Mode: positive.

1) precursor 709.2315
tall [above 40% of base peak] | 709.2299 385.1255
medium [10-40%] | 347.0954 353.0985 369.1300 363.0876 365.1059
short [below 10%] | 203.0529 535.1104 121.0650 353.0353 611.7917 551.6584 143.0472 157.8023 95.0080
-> Excelside b, CC=C1C(OC2OC(COC3OC(CO)C(O)C(O)C3O)C(O)C(O)C2O)OC=C(C(=O)OC)C1CC(=O)OCCc1ccc(O)cc1 or a close isomer (C31H42O17, [M+Na]+). Likely class: Prenol lipids. Eluted at 5.3 min.
Ranked candidates for C31H42O17 [M+Na]+: Excelside b, CC=C1C(OC2OC(COC3OC(CO)C(O)C(O)C3O)C(O)C(O)C2O)OC=C(C(=O)OC)C1CC(=O)OCCc1ccc(O)cc1: 16%; CC=C1C(OC2OC(CO)C(O)C(OC3OC(CO)C(O)C(O)C3O)C2O)OC=C(C(=O)OC)C1CC(=O)OCCc1ccc(O)cc1: 13%; other: 71%
Peak assignments: 709.2299 C31H42NaO17+ precursor; 385.1255 C19H22NaO7+; 369.1300 C19H22NaO6+; 365.1059 C12H22NaO11+; 363.0876 C21H15O6+; 347.0954 C12H20NaO10+; 203.0529 C6H12NaO6+; 143.0472 C8H8NaO+; 121.0650 C8H9O+

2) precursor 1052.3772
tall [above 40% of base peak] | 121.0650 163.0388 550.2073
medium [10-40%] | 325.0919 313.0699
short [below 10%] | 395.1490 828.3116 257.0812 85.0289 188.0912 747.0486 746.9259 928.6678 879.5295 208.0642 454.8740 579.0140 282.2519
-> Unknown. Eluted at 5.7 min.

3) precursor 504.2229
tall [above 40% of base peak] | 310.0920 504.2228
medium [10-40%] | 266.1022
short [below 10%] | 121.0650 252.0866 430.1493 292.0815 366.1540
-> The ion is best explained as C26H34NO9+. Eluted at 5.6 min.
Peak assignments: 504.2228 C26H34NO9+ precursor; 430.1493 C22H24NO8+ (loss of C4H10O); 310.0920 C14H16NO7+ (loss of C12H18O2); 292.0815 C14H14NO6+; 266.1022 C13H16NO5+; 252.0866 C12H14NO5+; 121.0650 C8H9O+

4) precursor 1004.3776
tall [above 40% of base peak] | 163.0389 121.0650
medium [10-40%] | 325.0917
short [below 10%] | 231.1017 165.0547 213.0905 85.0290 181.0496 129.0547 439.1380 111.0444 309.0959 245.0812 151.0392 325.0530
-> Unassigned. Eluted at 5.8 min.

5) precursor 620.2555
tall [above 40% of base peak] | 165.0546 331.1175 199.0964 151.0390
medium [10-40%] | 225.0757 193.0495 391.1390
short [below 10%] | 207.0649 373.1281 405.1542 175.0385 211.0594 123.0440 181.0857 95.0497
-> Ion C27H42NO15+, likely [M+NH4]+ of C27H38O15; structure open. Likely class: Prenol lipids. Eluted at 5.3 min.
Ranked candidates for C27H38O15 [M+NH4]+: CC=C1C(OC2OC(CO)C(O)C(O)C2O)OC=C(C(=O)OC)C1CC(=O)OCC(C(=O)O)C1CCC(C)C1C(=O)O: 38%; other: 62%
Peak assignments: 331.1175 C18H19O6+; 225.0757 C11H13O5+; 207.0649 C11H11O4+; 199.0964 C10H15O4+; 193.0495 C10H9O4+; 165.0546 C9H9O3+; 151.0390 C8H7O3+

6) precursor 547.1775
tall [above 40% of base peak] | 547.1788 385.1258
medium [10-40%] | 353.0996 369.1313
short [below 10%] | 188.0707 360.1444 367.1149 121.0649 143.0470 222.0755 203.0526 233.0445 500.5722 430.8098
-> Ion C25H32NaO12+, likely [M+Na]+ of C25H32O12; structure open. Likely class: Prenol lipids. Eluted at 5.4 min.
Ranked candidates for C25H32O12 [M+Na]+: Ligstroside, CC=C1C(OC2OC(CO)C(O)C(O)C2O)OC=C(C(=O)OC)C1CC(=O)OCCc1ccc(O)cc1: 50%; CC=C1C(OC2OC(CO)C(O)C(O)C2O)OC=C(C(=O)OC)C1CC(=O)Oc1ccccc1CCO: 4%; other: 46%
Peak assignments: 547.1788 C25H32NaO12+ precursor; 385.1258 C19H22NaO7+ (loss of C6H10O5); 369.1313 C19H22NaO6+ (loss of C6H10O6); 367.1149 C19H20NaO6+ (loss of C6H12O6); 353.0996 C18H18NaO6+ (loss of C7H14O6); 121.0649 C8H9O+

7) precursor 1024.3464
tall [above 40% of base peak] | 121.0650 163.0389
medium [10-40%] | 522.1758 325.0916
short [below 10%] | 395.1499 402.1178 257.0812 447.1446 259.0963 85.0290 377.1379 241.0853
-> No annotation. Eluted at 5.5 min.

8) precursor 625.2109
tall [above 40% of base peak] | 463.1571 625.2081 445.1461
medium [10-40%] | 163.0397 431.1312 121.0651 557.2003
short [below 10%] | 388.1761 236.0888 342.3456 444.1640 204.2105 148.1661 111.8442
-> Ion C27H38NaO15+, likely [M+Na]+ of C27H38O15; structure open. Eluted at 5.3 min.
Ranked candidates for C27H38O15 [M+Na]+: CC=C1C(OC2OC(CO)C(O)C(O)C2O)OC=C(C(=O)OC)C1CC(=O)OCC(C(=O)O)C1CCC(C)C1C(=O)O: 32%; other: 68%
Peak assignments: 625.2081 C27H38NaO15+ precursor; 463.1571 C21H28NaO10+ (loss of C6H10O5); 445.1461 C21H26NaO9+ (loss of C6H12O6); 431.1312 C20H24NaO9+ (loss of C7H14O6); 163.0397 C9H7O3+; 121.0651 C8H9O+

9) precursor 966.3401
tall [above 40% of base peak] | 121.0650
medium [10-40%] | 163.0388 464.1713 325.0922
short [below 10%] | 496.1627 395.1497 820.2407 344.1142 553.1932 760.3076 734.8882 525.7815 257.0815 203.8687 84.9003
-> Unassigned. Eluted at 5.8 min.

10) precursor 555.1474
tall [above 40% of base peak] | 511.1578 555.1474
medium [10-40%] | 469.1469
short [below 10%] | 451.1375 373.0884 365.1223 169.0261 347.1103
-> Ion C26H28NaO12+, likely [M+Na]+ of C26H28O12; structure open. Eluted at 5.5 min.
Peak assignments: 555.1474 C26H28NaO12+ precursor; 511.1578 C25H28NaO10+ (loss of CO2); 469.1469 C23H26NaO9+ (loss of C3H2O3)

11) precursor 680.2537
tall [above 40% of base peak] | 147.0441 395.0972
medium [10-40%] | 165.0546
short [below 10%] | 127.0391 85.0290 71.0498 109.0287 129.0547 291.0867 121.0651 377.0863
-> Ion C32H42NO15+, likely [M+NH4]+ of C32H38O15; structure open. Likely class: Cinnamic acids and derivatives. Eluted at 5.8 min.
Peak assignments: 395.0972 C18H19O10+; 165.0546 C9H9O3+; 147.0441 C9H7O2+; 129.0547 C6H9O3+; 127.0391 C6H7O3+; 109.0287 C6H5O2+; 85.0290 C4H5O2+; 71.0498 C4H7O+

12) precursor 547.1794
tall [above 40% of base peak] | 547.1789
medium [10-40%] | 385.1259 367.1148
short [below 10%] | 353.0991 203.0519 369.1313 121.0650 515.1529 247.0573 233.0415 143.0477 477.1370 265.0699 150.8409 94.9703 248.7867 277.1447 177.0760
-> Ion C25H32NaO12+, likely [M+Na]+ of C25H32O12; structure open. Likely class: Prenol lipids. Eluted at 5.2 min.
Ranked candidates for C25H32O12 [M+Na]+: Ligstroside, CC=C1C(OC2OC(CO)C(O)C(O)C2O)OC=C(C(=O)OC)C1CC(=O)OCCc1ccc(O)cc1: 50%; CC=C1C(OC2OC(CO)C(O)C(O)C2O)OC=C(C(=O)OC)C1CC(=O)Oc1ccccc1CCO: 4%; other: 46%
Peak assignments: 547.1789 C25H32NaO12+ precursor; 515.1529 C24H28NaO11+ (loss of CH4O); 477.1370 C21H26NaO11+ (loss of C4H6O); 385.1259 C19H22NaO7+ (loss of C6H10O5); 369.1313 C19H22NaO6+ (loss of C6H10O6); 367.1148 C19H20NaO6+ (loss of C6H12O6); 353.0991 C18H18NaO6+ (loss of C7H14O6); 265.0699 C13H13O6+; 247.0573 C11H12NaO5+; 233.0415 C10H10NaO5+; 203.0519 C6H12NaO6+; 177.0760 C7H13O5+; 143.0477 C8H8NaO+; 121.0650 C8H9O+

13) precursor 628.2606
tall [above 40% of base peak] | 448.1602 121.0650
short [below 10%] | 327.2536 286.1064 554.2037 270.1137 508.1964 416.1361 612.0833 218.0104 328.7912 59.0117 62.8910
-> No confident match or formula. Eluted at 5.4 min.

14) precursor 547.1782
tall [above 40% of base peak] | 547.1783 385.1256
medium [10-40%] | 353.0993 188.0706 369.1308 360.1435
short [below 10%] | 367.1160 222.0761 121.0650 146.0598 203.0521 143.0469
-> Ion C25H32NaO12+, likely [M+Na]+ of C25H32O12; structure open. Likely class: Prenol lipids. Eluted at 5.4 min.
Ranked candidates for C25H32O12 [M+Na]+: Ligstroside, CC=C1C(OC2OC(CO)C(O)C(O)C2O)OC=C(C(=O)OC)C1CC(=O)OCCc1ccc(O)cc1: 50%; CC=C1C(OC2OC(CO)C(O)C(O)C2O)OC=C(C(=O)OC)C1CC(=O)Oc1ccccc1CCO: 4%; other: 46%
Peak assignments: 547.1783 C25H32NaO12+ precursor; 385.1256 C19H22NaO7+ (loss of C6H10O5); 369.1308 C19H22NaO6+ (loss of C6H10O6); 367.1160 C19H20NaO6+ (loss of C6H12O6); 353.0993 C18H18NaO6+ (loss of C7H14O6); 121.0650 C8H9O+

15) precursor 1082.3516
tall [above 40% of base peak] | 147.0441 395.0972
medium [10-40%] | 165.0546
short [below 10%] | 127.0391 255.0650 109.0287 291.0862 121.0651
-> Ion C52H60NO24+, likely [2M+NH4]+ of C26H28O12; structure open. Likely class: Cinnamic acids and derivatives. Another ion of the same compound would help confirm this. Eluted at 5.5 min.
Peak assignments: 395.0972 C18H19O10+; 255.0650 C15H11O4+; 165.0546 C9H9O3+; 147.0441 C9H7O2+; 127.0391 C6H7O3+

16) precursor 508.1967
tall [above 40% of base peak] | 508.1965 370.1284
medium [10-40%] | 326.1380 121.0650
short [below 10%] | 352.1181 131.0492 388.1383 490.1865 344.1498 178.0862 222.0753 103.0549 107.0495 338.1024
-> Level 4: C28H30NO8+. Eluted at 5.4 min.
Peak assignments: 508.1965 C28H30NO8+ precursor; 490.1865 C28H28NO7+ (loss of H2O); 388.1383 C20H22NO7+ (loss of C8H8O); 370.1284 C20H20NO6+ (loss of C8H10O2); 352.1181 C20H18NO5+ (loss of C8H12O3); 344.1498 C19H22NO5+ (loss of C9H8O3); 326.1380 C19H20NO4+ (loss of C9H10O4); 131.0492 C9H7O+; 121.0650 C8H9O+

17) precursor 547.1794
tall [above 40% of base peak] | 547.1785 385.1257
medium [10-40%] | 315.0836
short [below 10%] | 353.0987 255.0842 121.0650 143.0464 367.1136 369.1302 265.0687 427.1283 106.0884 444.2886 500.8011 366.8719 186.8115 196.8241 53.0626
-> Ion C25H32NaO12+, likely [M+Na]+ of C25H32O12; structure open. Likely class: Prenol lipids. Eluted at 5.5 min.
Ranked candidates for C25H32O12 [M+Na]+: C=CC1C(OC2OC(CO)C(O)C(O)C2O)OC=C(C(=O)OC)C1CC(=O)OCCc1ccc(O)cc1 (in silico): 16%; other: 84%
Peak assignments: 547.1785 C25H32NaO12+ precursor; 385.1257 C19H22NaO7+ (loss of C6H10O5); 369.1302 C19H22NaO6+ (loss of C6H10O6); 353.0987 C18H18NaO6+ (loss of C7H14O6); 315.0836 C15H16NaO6+; 255.0842 C10H16NaO6+; 143.0464 C8H8NaO+; 121.0650 C8H9O+

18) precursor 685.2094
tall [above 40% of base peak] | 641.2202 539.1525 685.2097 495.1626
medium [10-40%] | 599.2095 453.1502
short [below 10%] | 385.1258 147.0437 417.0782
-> Ion C32H38NaO15+, likely [M+Na]+ of C32H38O15; structure open. Likely class: Cinnamic acids and derivatives. Another ion of the same compound would help confirm this. Eluted at 5.8 min.
Peak assignments: 685.2097 C32H38NaO15+ precursor; 641.2202 C31H38NaO13+ (loss of CO2); 599.2095 C29H36NaO12+ (loss of C3H2O3); 539.1525 C26H28NaO11+ (loss of C6H10O4); 495.1626 C25H28NaO9+ (loss of C7H10O6); 385.1258 C19H22NaO7+

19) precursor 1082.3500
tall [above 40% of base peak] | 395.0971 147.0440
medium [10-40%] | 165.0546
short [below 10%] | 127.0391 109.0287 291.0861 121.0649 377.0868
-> Ion C52H60NO24+, likely [2M+NH4]+ of C26H28O12; structure open. Another ion of the same compound would help confirm this. Eluted at 5.4 min.
Peak assignments: 395.0971 C18H19O10+; 165.0546 C9H9O3+; 147.0440 C9H7O2+; 127.0391 C6H7O3+; 109.0287 C6H5O2+

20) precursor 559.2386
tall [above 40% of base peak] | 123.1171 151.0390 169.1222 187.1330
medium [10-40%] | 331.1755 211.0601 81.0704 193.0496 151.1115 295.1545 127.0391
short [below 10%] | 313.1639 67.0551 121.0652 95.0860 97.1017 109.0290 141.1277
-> Ion C26H39O13+, likely [M+H]+ of C26H38O13; structure open. Eluted at 5.4 min.
Peak assignments: 331.1755 C16H27O7+; 313.1639 C16H25O6+; 295.1545 C16H23O5+; 211.0601 C10H11O5+; 193.0496 C10H9O4+; 187.1330 C10H19O3+; 169.1222 C10H17O2+; 151.1115 C10H15O+; 151.0390 C8H7O3+; 141.1277 C9H17O+; 127.0391 C6H7O3+; 123.1171 C9H15+; 121.0652 C8H9O+; 109.0290 C6H5O2+; 97.1017 C7H13+; 95.0860 C7H11+; 81.0704 C6H9+; 67.0551 C5H7+

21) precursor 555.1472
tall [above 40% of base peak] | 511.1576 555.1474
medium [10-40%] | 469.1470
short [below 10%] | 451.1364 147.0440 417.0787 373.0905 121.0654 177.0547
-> Ion C26H28NaO12+, likely [M+Na]+ of C26H28O12; structure open. Eluted at 5.4 min.
Peak assignments: 555.1474 C26H28NaO12+ precursor; 511.1576 C25H28NaO10+ (loss of CO2); 469.1470 C23H26NaO9+ (loss of C3H2O3); 451.1364 C23H24NaO8+ (loss of C3H4O4)

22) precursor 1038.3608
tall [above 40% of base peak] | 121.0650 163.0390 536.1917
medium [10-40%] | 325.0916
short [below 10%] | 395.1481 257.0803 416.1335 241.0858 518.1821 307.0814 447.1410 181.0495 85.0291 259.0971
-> Unknown. Eluted at 5.6 min.

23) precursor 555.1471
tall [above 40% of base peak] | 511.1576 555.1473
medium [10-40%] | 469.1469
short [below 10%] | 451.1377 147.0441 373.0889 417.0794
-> Ion C26H28NaO12+, likely [M+Na]+ of C26H28O12; structure open. Eluted at 5.4 min.
Peak assignments: 555.1473 C26H28NaO12+ precursor; 511.1576 C25H28NaO10+ (loss of CO2); 469.1469 C23H26NaO9+ (loss of C3H2O3)

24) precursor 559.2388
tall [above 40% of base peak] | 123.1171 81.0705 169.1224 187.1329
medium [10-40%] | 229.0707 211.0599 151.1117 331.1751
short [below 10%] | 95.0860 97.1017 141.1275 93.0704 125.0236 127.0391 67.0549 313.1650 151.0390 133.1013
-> Ion C26H39O13+, likely [M+H]+ of C26H38O13; structure open. Eluted at 5.2 min.
Peak assignments: 331.1751 C16H27O7+; 313.1650 C16H25O6+; 229.0707 C10H13O6+; 211.0599 C10H11O5+; 187.1329 C10H19O3+; 169.1224 C10H17O2+; 151.1117 C10H15O+; 151.0390 C8H7O3+; 141.1275 C9H17O+; 127.0391 C6H7O3+; 125.0236 C6H5O3+; 123.1171 C9H15+; 97.1017 C7H13+; 95.0860 C7H11+; 93.0704 C7H9+; 81.0705 C6H9+; 67.0549 C5H7+

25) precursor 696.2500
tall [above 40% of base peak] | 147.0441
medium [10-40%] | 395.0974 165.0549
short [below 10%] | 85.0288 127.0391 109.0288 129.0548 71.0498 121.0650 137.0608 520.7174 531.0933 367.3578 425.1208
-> Ion C32H42NO16+, likely [M+NH4]+ of C32H38O16; structure open. Likely class: Cinnamic acids and derivatives. Eluted at 5.3 min.
Peak assignments: 395.0974 C18H19O10+; 165.0549 C9H9O3+; 147.0441 C9H7O2+; 129.0548 C6H9O3+; 127.0391 C6H7O3+; 121.0650 C8H9O+; 109.0288 C6H5O2+; 85.0288 C4H5O2+; 71.0498 C4H7O+

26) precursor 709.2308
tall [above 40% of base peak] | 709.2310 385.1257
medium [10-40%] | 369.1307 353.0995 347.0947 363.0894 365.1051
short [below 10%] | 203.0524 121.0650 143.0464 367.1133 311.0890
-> C31H42O17, [M+Na]+: Excelside b or an isomer (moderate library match). CC=C1C(OC2OC(COC3OC(CO)C(O)C(O)C3O)C(O)C(O)C2O)OC=C(C(=O)OC)C1CC(=O)OCCc1ccc(O)cc1. Class: Lipids and lipid-like molecules > Prenol lipids. Eluted at 5.2 min.
Peak assignments: 709.2310 C31H42NaO17+ precursor; 385.1257 C19H22NaO7+; 369.1307 C19H22NaO6+; 367.1133 C28H15O+; 365.1051 C12H22NaO11+; 363.0894 C12H20NaO11+; 353.0995 C18H18NaO6+; 347.0947 C12H20NaO10+; 203.0524 C6H12NaO6+; 143.0464 C8H8NaO+; 121.0650 C8H9O+

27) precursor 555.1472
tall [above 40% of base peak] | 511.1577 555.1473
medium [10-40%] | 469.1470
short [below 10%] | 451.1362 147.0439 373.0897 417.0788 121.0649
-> Ion C26H28NaO12+, likely [M+Na]+ of C26H28O12; structure open. Eluted at 5.4 min.
Peak assignments: 555.1473 C26H28NaO12+ precursor; 511.1577 C25H28NaO10+ (loss of CO2); 469.1470 C23H26NaO9+ (loss of C3H2O3)

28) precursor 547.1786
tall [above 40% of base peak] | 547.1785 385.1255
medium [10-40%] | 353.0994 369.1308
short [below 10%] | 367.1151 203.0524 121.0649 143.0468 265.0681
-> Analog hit: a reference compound | COC(=O)C1=COC(OC2OC(CO)C(O)C(O)C2O)C(=CCOC(=O)C=Cc2ccccc2)C1CC(=O)OCCc1ccc(O)cc1 | [M+Na]+ | delta -146.0368 | -C9H6O2. So [M+Na]+ of C25H32O12. The scaffold is a hypothesis. Eluted at 5.4 min.
Peak assignments: 547.1785 C25H32NaO12+ precursor; 385.1255 C19H22NaO7+ (loss of C6H10O5); 369.1308 C19H22NaO6+ (loss of C6H10O6); 367.1151 C19H20NaO6+ (loss of C6H12O6); 353.0994 C18H18NaO6+ (loss of C7H14O6); 265.0681 C11H14NaO6+; 143.0468 C8H8NaO+; 121.0649 C8H9O+

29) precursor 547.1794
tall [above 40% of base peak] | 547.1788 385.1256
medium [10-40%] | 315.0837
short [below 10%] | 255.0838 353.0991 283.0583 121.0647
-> Ion C25H32NaO12+, likely [M+Na]+ of C25H32O12; structure open. Likely class: Prenol lipids. Eluted at 5.3 min.
Ranked candidates for C25H32O12 [M+Na]+: C=CC1C(OC2OC(CO)C(O)C(O)C2O)OC=C(C(=O)OC)C1CC(=O)OCCc1ccc(O)cc1 (in silico): 16%; other: 84%
Peak assignments: 547.1788 C25H32NaO12+ precursor; 385.1256 C19H22NaO7+ (loss of C6H10O5); 353.0991 C18H18NaO6+ (loss of C7H14O6); 315.0837 C15H16NaO6+; 283.0583 C14H12NaO5+; 255.0838 C10H16NaO6+

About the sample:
Organism or sample type: Osmanthus fragrans
Mass spectrometer: Orbitrap Fusion
Sample metadata: material: leaf; setting: botanical garden, adult live plants
Project: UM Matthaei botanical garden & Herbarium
